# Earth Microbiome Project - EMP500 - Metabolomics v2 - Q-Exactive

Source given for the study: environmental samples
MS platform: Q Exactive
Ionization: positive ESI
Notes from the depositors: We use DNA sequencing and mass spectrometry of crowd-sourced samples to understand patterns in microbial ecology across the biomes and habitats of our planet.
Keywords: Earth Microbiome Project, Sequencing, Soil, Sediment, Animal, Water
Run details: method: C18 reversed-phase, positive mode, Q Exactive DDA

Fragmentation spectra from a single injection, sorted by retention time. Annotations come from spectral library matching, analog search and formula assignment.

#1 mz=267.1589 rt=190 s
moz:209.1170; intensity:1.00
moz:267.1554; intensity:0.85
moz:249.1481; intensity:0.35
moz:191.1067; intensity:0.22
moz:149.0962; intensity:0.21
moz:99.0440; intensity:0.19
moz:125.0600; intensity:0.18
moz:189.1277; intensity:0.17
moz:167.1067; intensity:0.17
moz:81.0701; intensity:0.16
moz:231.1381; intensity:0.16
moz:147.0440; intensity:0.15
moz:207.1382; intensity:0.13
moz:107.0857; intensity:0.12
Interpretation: No confident match or formula.

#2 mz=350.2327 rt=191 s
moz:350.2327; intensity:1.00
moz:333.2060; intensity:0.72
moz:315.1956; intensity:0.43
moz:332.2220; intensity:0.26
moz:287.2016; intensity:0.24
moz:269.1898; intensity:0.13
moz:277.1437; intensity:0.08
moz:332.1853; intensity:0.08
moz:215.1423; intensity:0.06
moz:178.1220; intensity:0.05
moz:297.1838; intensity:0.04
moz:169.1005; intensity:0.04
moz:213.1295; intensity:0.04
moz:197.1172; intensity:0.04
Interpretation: Ion formula C20H32NO4+; adduct and structure open. Confidence 1.00.
Fragment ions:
  169.1005 = C13H13+
  178.1220 = C11H16NO+
  197.1172 = C11H17O3+
  215.1423 = C15H19O+
  269.1898 = C19H25O+
  277.1437 = C16H21O4+
  315.1956 = C20H27O3+
  332.2220 = C20H30NO3+
  333.2060 = C20H29O4+
  350.2327 = C20H32NO4+ precursor

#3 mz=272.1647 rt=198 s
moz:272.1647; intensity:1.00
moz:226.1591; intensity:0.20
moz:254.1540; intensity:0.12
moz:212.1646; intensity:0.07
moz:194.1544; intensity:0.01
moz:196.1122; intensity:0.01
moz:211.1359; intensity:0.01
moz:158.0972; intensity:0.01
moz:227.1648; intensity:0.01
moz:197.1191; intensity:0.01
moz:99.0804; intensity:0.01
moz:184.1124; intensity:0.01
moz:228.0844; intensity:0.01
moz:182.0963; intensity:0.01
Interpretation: Ion C17H22NO2+, likely [M+H]+ of C17H21NO2; structure open. Confidence 0.88.
Chance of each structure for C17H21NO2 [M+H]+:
  CCC1(CC(=O)O)CCCc2c1n(C)c1ccccc21 22%
  CCc1cccc2c3c([nH]c12)C(CC)(CC(=O)O)CC3 14%
  CCc1cccc2c3c([nH]c12)C(CC)(C(=O)O)CCC3 (in silico) 3%
  other 61%
Fragment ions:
  196.1122 = C14H14N+
  226.1591 = C16H20N+
  254.1540 = C17H20NO+
  272.1647 = C17H22NO2+ precursor

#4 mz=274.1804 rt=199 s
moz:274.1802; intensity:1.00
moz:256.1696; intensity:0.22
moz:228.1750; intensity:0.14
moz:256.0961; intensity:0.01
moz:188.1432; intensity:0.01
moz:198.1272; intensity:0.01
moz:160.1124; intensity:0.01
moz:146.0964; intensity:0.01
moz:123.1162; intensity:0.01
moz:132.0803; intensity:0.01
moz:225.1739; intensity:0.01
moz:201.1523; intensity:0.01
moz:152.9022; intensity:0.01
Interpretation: Ion C17H24NO2+, likely [M+H]+ of C17H23NO2; structure open. Confidence 0.77.
Chance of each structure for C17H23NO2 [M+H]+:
  CCC1C2CCCCn3ccc(c32)C2C(C)C(=O)OC12 11%
  other 89%
Fragment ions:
  188.1432 = C13H18N+
  198.1272 = C14H16N+
  228.1750 = C16H22N+
  256.1696 = C17H22NO+
  274.1802 = C17H24NO2+ precursor

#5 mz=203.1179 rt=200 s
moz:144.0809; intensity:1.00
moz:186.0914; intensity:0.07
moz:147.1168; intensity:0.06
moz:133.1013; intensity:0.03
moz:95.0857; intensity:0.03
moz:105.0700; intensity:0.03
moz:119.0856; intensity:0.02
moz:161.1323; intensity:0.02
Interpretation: Ion C12H15N2O+, likely [M+H]+ of C12H14N2O; structure open. Class: Indoles and derivatives. Confidence 0.94.
Chance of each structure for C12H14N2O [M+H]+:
  N-Acetyltryptamine, CC(=O)NCCc1c[nH]c2ccccc12 19%
  other 81%
Fragment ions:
  144.0809 = C10H10N+
  186.0914 = C12H12NO+

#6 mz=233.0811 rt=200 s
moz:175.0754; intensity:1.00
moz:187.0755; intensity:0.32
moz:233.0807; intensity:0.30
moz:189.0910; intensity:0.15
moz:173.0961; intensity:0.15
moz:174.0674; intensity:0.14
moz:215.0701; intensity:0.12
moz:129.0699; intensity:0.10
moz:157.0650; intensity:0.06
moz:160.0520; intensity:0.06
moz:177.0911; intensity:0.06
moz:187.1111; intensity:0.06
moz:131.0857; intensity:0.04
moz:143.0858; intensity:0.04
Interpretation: Ion formula C13H13O4+; adduct and structure open. Confidence 1.00.
Fragment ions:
  129.0699 = C10H9+
  157.0650 = C11H9O+
  174.0674 = C11H10O2+•
  175.0754 = C11H11O2+
  177.0911 = C11H13O2+
  187.0755 = C12H11O2+
  189.0910 = C12H13O2+
  215.0701 = C13H11O3+
  233.0807 = C13H13O4+ precursor

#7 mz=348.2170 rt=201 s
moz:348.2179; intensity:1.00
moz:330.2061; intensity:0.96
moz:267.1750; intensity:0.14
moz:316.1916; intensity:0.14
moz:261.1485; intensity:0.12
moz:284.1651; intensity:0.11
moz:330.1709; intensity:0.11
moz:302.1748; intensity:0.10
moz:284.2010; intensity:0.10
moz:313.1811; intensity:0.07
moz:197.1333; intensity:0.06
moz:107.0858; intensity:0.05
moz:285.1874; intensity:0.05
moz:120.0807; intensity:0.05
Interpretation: Ion formula C20H30NO4+; adduct and structure open. Confidence 0.99.
Chance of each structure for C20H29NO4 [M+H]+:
  CC1(C(=O)O)CCCC2(C)C1CCC1(C)C3=C(CCC12)C(O)=NC3O 19%
  CC12CCC3C(CCC45OC4C(O)=C(C(N)=O)CC35C)C1CCC2O 4%
  other 77%
Fragment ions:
  107.0858 = C8H11+
  120.0807 = C8H10N+
  197.1333 = C15H17+
  261.1485 = C16H21O3+
  267.1750 = C19H23O+
  284.1651 = C18H22NO2+
  284.2010 = C19H26NO+
  302.1748 = C18H24NO3+
  316.1916 = C19H26NO3+
  330.2061 = C20H28NO3+
  348.2179 = C20H30NO4+ precursor

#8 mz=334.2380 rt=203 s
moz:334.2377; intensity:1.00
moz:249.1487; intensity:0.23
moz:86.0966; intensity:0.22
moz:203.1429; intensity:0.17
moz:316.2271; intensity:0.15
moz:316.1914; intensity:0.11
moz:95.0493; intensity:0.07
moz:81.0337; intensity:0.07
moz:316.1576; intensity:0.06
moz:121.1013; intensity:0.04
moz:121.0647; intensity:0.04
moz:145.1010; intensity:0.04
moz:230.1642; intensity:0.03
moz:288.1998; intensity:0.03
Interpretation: Tentative composition C20H32NO3+. Confidence 0.75.
Fragment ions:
  81.0337 = C5H5O+
  86.0966 = C5H12N+
  95.0493 = C6H7O+
  121.0647 = C8H9O+
  203.1429 = C14H19O+
  249.1487 = C15H21O3+
  316.2271 = C20H30NO2+
  334.2377 = C20H32NO3+ precursor

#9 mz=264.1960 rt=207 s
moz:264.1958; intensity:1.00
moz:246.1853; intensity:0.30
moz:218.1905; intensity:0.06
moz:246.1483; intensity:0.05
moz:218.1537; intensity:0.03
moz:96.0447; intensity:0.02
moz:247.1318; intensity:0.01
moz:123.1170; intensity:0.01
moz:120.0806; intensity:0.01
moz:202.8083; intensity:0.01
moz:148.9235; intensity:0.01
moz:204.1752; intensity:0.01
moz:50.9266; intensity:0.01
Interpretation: Ion C16H26NO2+, likely [M+H]+ of C16H25NO2; structure open. Confidence 0.95.
Chance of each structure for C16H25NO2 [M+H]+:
  11-pyridin-4-ylundecanoic acid, O=C(O)CCCCCCCCCCc1ccncc1 10%
  11-pyridin-2-ylundecanoic acid, O=C(O)CCCCCCCCCCc1ccccn1 9%
  other 81%
Fragment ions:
  96.0447 = C5H6NO+
  218.1537 = C14H20NO+
  218.1905 = C15H24N+
  246.1853 = C16H24NO+
  264.1958 = C16H26NO2+ precursor

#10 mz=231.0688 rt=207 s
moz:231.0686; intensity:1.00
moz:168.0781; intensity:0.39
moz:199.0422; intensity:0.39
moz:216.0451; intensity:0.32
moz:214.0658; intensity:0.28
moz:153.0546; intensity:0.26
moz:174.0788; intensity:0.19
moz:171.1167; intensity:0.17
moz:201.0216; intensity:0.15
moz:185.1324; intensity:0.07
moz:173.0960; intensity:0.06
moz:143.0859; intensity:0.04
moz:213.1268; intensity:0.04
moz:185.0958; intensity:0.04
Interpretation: Ion C10H15O4S+, likely [M+H]+ of C10H14O4S; structure open. Confidence 0.92.
Chance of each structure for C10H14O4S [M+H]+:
  1,2,3-trimethoxy-5-methylsulfinylbenzene, COc1cc(S(C)=O)cc(OC)c1OC 14%
  COc1cc(OC)c([S+](C)[O-])cc1OC (in silico) 9%
  COc1cc([S+](C)[O-])c(C)c(O)c1OC (in silico) 3%
  other 74%
Fragment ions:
  153.0546 = C8H9O3+
  168.0781 = C9H12O3+•
  199.0422 = C9H11O3S+
  201.0216 = C8H9O4S+
  214.0658 = C10H14O3S+•
  216.0451 = C9H12O4S+•
  231.0686 = C10H15O4S+ precursor

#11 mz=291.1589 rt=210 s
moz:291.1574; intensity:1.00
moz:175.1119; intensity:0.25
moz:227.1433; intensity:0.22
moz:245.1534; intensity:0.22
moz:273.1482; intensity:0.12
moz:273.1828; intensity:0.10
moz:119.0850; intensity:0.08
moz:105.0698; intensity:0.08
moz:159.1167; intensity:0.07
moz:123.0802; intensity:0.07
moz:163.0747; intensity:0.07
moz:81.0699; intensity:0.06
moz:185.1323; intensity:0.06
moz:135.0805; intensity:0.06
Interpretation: Tentative composition C17H23O4+. Confidence 0.72.
Fragment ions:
  81.0699 = C6H9+
  105.0698 = C8H9+
  119.0850 = C9H11+
  123.0802 = C8H11O+
  135.0805 = C9H11O+
  163.0747 = C10H11O2+
  175.1119 = C12H15O+
  185.1323 = C14H17+
  227.1433 = C16H19O+
  245.1534 = C16H21O2+
  273.1482 = C17H21O3+
  291.1574 = C17H23O4+ precursor

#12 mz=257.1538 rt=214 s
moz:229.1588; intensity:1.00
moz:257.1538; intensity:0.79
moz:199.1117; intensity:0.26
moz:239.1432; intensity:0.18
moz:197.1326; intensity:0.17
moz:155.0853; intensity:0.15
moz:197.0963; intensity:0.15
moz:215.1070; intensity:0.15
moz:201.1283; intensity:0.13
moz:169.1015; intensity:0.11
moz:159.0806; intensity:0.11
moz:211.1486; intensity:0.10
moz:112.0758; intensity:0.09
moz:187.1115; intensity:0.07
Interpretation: Ion formula C17H21O2+; adduct and structure open. Confidence 0.99.
Fragment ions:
  155.0853 = C12H11+
  159.0806 = C11H11O+
  169.1015 = C13H13+
  187.1115 = C13H15O+
  197.0963 = C14H13O+
  197.1326 = C15H17+
  199.1117 = C14H15O+
  201.1283 = C14H17O+
  211.1486 = C16H19+
  215.1070 = C14H15O2+
  229.1588 = C16H21O+
  239.1432 = C17H19O+
  257.1538 = C17H21O2+ precursor

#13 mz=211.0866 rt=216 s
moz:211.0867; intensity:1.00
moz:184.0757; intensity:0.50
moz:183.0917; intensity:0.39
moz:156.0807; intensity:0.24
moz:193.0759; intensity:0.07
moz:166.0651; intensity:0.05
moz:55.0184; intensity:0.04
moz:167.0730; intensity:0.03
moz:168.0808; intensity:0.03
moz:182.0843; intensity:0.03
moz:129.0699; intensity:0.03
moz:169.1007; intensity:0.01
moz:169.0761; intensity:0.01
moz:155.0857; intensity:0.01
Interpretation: Formula only (level 4): C13H10N2O, [M+H]+.
Fragment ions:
  55.0184 = C3H3O+
  129.0699 = C10H9+
  156.0807 = C11H10N+
  166.0651 = C12H8N+
  168.0808 = C12H10N+
  183.0917 = C12H11N2+
  184.0757 = C12H10NO+
  193.0759 = C13H9N2+
  211.0867 = C13H11N2O+ precursor

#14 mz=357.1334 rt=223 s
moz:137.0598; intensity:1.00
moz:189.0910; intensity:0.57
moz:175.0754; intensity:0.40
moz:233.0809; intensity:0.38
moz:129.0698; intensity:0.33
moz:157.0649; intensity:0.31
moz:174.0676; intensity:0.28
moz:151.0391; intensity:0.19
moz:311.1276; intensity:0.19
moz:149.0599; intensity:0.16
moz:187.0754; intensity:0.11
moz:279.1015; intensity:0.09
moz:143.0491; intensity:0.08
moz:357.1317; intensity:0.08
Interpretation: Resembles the [M+H]+ spectrum of Nortrachelogenin (COc1cc(CC2COC(=O)C2(O)Cc2ccc(O)c(OC)c2)ccc1O, m/z 375.1438); the precursor differs by -H2O. That gives C20H21O6+. Treat the relationship as a lead only.
Fragment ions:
  129.0698 = C10H9+
  137.0598 = C8H9O2+
  143.0491 = C10H7O+
  149.0599 = C9H9O2+
  157.0649 = C11H9O+
  174.0676 = C11H10O2+•
  175.0754 = C11H11O2+
  187.0754 = C12H11O2+
  189.0910 = C12H13O2+
  233.0809 = C13H13O4+
  279.1015 = C18H15O3+
  311.1276 = C19H19O4+
  357.1317 = C20H21O6+ precursor

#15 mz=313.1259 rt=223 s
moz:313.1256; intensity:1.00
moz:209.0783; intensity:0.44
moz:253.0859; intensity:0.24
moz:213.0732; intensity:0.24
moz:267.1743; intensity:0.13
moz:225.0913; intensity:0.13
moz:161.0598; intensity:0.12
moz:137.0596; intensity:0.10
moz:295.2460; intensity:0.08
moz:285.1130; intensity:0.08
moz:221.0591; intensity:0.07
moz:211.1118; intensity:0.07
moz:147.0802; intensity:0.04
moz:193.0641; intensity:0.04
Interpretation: Ion C13H22NaO7+, likely [M+Na]+ of C13H22O7; structure open. Confidence 0.98.
Chance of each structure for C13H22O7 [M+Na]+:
  COC(=O)CC(C)OC(=O)CC(C)OC(=O)CC(C)O 39%
  other 61%
Fragment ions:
  137.0596 = C8H9O2+
  147.0802 = C10H11O+
  161.0598 = C10H9O2+
  209.0783 = C9H14NaO4+
  213.0732 = C8H14NaO5+
  313.1256 = C13H22NaO7+ precursor

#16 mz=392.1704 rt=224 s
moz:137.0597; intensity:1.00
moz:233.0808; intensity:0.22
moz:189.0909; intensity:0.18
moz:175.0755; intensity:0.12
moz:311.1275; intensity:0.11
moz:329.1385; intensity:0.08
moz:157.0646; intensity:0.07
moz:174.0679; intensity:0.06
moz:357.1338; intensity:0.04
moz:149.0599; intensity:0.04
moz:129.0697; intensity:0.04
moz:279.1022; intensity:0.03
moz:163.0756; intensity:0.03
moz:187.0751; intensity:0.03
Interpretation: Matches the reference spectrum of Nortrachelogenin. Formula C20H22O7, ion [M+NH4]+, structure C1(=O)OCC(Cc2ccc(O)c(OC)c2)C1(O)Cc1ccc(O)c(OC)c1. Class: Furanoid lignans.
Fragment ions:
  129.0697 = C10H9+
  137.0597 = C8H9O2+ from *Cc1ccc(O)c(OC)c1
  149.0599 = C9H9O2+
  157.0646 = C11H9O+
  163.0756 = C10H11O2+
  175.0755 = C11H11O2+
  187.0751 = C12H11O2+
  189.0909 = C12H13O2+
  233.0808 = C13H13O4+
  279.1022 = C18H15O3+
  311.1275 = C19H19O4+
  329.1385 = C19H21O5+
  357.1338 = C20H21O6+

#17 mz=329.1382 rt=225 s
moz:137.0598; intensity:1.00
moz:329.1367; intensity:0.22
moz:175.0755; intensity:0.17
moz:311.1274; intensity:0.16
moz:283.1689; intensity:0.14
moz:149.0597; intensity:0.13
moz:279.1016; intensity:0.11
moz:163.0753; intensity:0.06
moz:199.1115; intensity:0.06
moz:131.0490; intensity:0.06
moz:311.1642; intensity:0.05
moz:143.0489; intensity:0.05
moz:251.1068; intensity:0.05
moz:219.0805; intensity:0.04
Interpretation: Ion formula C19H21O5+; adduct and structure open. Confidence 0.99.
Fragment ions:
  131.0490 = C9H7O+
  137.0598 = C8H9O2+
  143.0489 = C10H7O+
  149.0597 = C9H9O2+
  163.0753 = C10H11O2+
  175.0755 = C11H11O2+
  199.1115 = C14H15O+
  219.0805 = C16H11O+
  251.1068 = C17H15O2+
  279.1016 = C18H15O3+
  311.1274 = C19H19O4+
  329.1367 = C19H21O5+ precursor

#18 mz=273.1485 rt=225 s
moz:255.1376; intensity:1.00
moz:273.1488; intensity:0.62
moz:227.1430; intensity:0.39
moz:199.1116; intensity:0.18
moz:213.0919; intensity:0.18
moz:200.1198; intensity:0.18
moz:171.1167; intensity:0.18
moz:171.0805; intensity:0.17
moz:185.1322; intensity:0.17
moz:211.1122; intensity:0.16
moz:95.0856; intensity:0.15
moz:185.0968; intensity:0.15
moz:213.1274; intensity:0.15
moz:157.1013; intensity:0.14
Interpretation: Ion formula C17H21O3+; adduct and structure open. Confidence 1.00.
Fragment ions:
  95.0856 = C7H11+
  157.1013 = C12H13+
  171.0805 = C12H11O+
  171.1167 = C13H15+
  185.0968 = C13H13O+
  185.1322 = C14H17+
  199.1116 = C14H15O+
  200.1198 = C14H16O+•
  211.1122 = C15H15O+
  213.0919 = C14H13O2+
  213.1274 = C15H17O+
  227.1430 = C16H19O+
  255.1376 = C17H19O2+
  273.1488 = C17H21O3+ precursor

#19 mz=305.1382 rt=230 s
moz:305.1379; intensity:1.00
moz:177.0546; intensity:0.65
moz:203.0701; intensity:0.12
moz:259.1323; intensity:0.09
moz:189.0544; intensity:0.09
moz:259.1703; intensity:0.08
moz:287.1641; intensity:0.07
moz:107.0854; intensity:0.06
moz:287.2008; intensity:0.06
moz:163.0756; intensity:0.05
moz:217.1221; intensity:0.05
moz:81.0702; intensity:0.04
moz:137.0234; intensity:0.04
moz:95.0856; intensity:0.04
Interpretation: Ion C17H21O5+, likely [M+H]+ of C17H20O5; structure open. Class: Prenol lipids. Confidence 0.94.
Chance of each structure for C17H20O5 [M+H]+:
  CC1(C(=O)O)CCCC2(C)c3cc(O)c(O)cc3C(=O)CC12 (in silico) 9%
  CC1(C(=O)O)CCCC2(C)c3ccc(O)c(O)c3C(=O)CC12 (in silico) 6%
  other 85%
Fragment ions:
  81.0702 = C6H9+
  95.0856 = C7H11+
  107.0854 = C8H11+
  137.0234 = C7H5O3+
  163.0756 = C10H11O2+
  177.0546 = C10H9O3+
  189.0544 = C11H9O3+
  203.0701 = C12H11O3+
  217.1221 = C14H17O2+
  259.1323 = C16H19O3+
  305.1379 = C17H21O5+ precursor

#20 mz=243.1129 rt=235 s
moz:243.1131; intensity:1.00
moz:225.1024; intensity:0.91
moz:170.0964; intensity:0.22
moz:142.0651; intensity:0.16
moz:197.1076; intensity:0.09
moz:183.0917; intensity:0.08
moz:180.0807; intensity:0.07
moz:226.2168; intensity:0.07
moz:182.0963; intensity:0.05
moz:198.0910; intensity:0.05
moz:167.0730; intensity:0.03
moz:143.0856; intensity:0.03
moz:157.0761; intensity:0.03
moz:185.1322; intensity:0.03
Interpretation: Ion C14H15N2O2+, likely [M+H]+ of C14H14N2O2; structure open. Confidence 0.82.
Fragment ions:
  142.0651 = C10H8N+
  170.0964 = C12H12N+
  180.0807 = C13H10N+
  182.0963 = C13H12N+
  183.0917 = C12H11N2+
  197.1076 = C13H13N2+
  198.0910 = C13H12NO+
  225.1024 = C14H13N2O+
  243.1131 = C14H15N2O2+ precursor

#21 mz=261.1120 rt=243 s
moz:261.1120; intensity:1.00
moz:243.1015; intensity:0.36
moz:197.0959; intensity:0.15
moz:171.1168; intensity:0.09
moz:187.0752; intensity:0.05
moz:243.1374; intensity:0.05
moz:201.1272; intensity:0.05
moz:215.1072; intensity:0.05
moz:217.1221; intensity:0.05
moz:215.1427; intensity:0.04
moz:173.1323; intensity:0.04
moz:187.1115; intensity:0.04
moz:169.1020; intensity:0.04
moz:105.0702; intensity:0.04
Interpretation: Ion formula C15H17O4+; adduct and structure open. Confidence 1.00.
Fragment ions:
  105.0702 = C8H9+
  169.1020 = C13H13+
  171.1168 = C13H15+
  173.1323 = C13H17+
  187.0752 = C12H11O2+
  187.1115 = C13H15O+
  197.0959 = C14H13O+
  215.1072 = C14H15O2+
  217.1221 = C14H17O2+
  243.1015 = C15H15O3+
  261.1120 = C15H17O4+ precursor

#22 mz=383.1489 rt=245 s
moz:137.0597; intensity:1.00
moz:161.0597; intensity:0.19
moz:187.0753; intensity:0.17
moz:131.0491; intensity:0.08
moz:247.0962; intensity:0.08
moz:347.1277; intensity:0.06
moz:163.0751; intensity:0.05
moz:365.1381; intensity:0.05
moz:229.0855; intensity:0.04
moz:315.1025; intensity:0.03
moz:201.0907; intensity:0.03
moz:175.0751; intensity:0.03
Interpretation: Ion formula C22H23O6+; adduct and structure open. Confidence 1.00.
Fragment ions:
  131.0491 = C9H7O+
  137.0597 = C8H9O2+
  161.0597 = C10H9O2+
  163.0751 = C10H11O2+
  187.0753 = C12H11O2+
  247.0962 = C14H15O4+
  347.1277 = C22H19O4+
  365.1381 = C22H21O5+

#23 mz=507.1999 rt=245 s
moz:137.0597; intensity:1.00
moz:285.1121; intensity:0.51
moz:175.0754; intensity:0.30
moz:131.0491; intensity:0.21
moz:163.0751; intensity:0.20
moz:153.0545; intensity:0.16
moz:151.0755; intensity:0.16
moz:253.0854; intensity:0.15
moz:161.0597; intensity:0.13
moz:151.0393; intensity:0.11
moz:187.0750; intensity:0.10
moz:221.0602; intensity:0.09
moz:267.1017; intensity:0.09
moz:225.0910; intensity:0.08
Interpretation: Ion C29H31O8+, likely [M+H]+ of C29H30O8; structure open. Confidence 0.92.
Fragment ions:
  131.0491 = C9H7O+
  137.0597 = C8H9O2+
  151.0393 = C8H7O3+
  151.0755 = C9H11O2+
  153.0545 = C8H9O3+
  161.0597 = C10H9O2+
  163.0751 = C10H11O2+
  175.0754 = C11H11O2+
  187.0750 = C12H11O2+
  221.0602 = C15H9O2+
  225.0910 = C15H13O2+
  253.0854 = C16H13O3+
  267.1017 = C17H15O3+
  285.1121 = C17H17O4+

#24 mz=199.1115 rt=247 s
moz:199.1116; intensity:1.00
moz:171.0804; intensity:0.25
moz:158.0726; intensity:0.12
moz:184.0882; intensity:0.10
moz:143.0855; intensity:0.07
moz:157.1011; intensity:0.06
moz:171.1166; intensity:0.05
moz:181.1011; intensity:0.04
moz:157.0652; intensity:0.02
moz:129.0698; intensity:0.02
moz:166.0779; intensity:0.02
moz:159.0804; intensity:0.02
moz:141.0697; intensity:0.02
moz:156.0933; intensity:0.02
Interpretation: Ion formula C14H15O+; adduct and structure open. Confidence 1.00.
Fragment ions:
  129.0698 = C10H9+
  141.0697 = C11H9+
  143.0855 = C11H11+
  157.0652 = C11H9O+
  157.1011 = C12H13+
  158.0726 = C11H10O+•
  159.0804 = C11H11O+
  171.0804 = C12H11O+
  171.1166 = C13H15+
  181.1011 = C14H13+
  184.0882 = C13H12O+•
  199.1116 = C14H15O+ precursor

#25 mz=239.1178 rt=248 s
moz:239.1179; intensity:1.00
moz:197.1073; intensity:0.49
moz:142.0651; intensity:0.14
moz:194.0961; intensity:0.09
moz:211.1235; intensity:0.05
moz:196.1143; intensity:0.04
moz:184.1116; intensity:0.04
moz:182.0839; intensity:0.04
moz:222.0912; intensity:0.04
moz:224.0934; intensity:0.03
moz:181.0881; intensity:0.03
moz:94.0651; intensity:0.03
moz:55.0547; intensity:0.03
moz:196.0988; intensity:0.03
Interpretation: Ion formula C15H15N2O+; adduct and structure open. Class: Indoles and derivatives. Confidence 1.00.
Fragment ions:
  55.0547 = C4H7+
  94.0651 = C6H8N+
  142.0651 = C10H8N+
  184.1116 = C13H14N+
  194.0961 = C14H12N+
  197.1073 = C13H13N2+
  211.1235 = C14H15N2+
  222.0912 = C15H12NO+
  239.1179 = C15H15N2O+ precursor

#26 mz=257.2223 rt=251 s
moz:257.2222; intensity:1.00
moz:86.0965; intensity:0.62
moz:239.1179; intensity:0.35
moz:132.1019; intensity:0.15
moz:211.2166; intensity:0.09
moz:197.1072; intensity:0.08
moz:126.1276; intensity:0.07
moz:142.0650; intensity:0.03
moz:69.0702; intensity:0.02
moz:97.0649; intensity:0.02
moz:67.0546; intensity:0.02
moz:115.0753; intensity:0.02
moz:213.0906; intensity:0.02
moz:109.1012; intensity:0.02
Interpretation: Ion C14H29N2O2+, likely [M+H]+ of C14H28N2O2; structure open. Class: Carboxylic acids and derivatives. Confidence 0.90.
Fragment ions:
  86.0965 = C5H12N+
  126.1276 = C8H16N+
  132.1019 = C6H14NO2+
  211.2166 = C13H27N2+
  257.2222 = C14H29N2O2+ precursor

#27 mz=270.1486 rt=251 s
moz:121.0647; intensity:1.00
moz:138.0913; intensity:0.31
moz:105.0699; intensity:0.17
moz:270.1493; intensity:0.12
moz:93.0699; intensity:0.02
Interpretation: [M+H]+ of FA 9:4 amide of tyramine, C17H19NO2; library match, given at the level the spectrum supports. Compound class: N-acyl amide.
Fragment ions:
  93.0699 = C7H9+
  105.0699 = C8H9+
  121.0647 = C8H9O+
  138.0913 = C8H12NO+
  270.1493 = C17H20NO2+ precursor

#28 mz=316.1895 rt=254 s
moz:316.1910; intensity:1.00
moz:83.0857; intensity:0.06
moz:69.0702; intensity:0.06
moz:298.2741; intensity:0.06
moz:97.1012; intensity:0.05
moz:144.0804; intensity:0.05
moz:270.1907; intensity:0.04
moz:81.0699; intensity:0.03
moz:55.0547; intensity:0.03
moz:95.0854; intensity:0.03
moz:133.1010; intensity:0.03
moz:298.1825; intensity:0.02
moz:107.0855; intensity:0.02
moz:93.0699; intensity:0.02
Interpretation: Ion formula C19H26NO3+; adduct and structure open. Confidence 0.99.
Fragment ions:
  55.0547 = C4H7+
  69.0702 = C5H9+
  81.0699 = C6H9+
  83.0857 = C6H11+
  93.0699 = C7H9+
  95.0854 = C7H11+
  97.1012 = C7H13+
  107.0855 = C8H11+
  144.0804 = C10H10N+
  316.1910 = C19H26NO3+ precursor

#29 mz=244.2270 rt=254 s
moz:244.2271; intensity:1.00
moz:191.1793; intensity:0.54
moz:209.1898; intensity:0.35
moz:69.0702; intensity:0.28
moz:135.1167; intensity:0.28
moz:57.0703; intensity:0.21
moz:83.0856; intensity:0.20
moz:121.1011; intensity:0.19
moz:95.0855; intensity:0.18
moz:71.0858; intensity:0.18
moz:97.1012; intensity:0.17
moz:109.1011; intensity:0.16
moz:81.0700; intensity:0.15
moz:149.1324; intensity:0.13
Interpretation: Ion formula C14H30NO2+; adduct and structure open. Class: Fatty Acyls. Confidence 1.00.
Fragment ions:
  57.0703 = C4H9+
  69.0702 = C5H9+
  71.0858 = C5H11+
  81.0700 = C6H9+
  83.0856 = C6H11+
  95.0855 = C7H11+
  97.1012 = C7H13+
  109.1011 = C8H13+
  149.1324 = C11H17+
  191.1793 = C14H23+
  209.1898 = C14H25O+
  244.2271 = C14H30NO2+ precursor

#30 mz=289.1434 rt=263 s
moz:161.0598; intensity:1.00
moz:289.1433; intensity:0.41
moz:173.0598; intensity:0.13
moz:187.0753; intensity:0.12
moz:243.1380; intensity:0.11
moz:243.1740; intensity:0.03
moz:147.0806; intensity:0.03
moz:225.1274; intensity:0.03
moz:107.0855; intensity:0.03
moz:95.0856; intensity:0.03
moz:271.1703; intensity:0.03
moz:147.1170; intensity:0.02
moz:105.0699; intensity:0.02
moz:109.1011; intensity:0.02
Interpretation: Ion C17H21O4+, likely [M+H]+ of C17H20O4; structure open. Class: Prenol lipids. Confidence 0.96.
Chance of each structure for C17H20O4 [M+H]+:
  CC1(C(=O)O)CCCC2(C)c3ccc(O)cc3C(=O)CC12 44%
  other 56%
Fragment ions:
  161.0598 = C10H9O2+
  173.0598 = C11H9O2+
  187.0753 = C12H11O2+
  243.1380 = C16H19O2+
  289.1433 = C17H21O4+ precursor
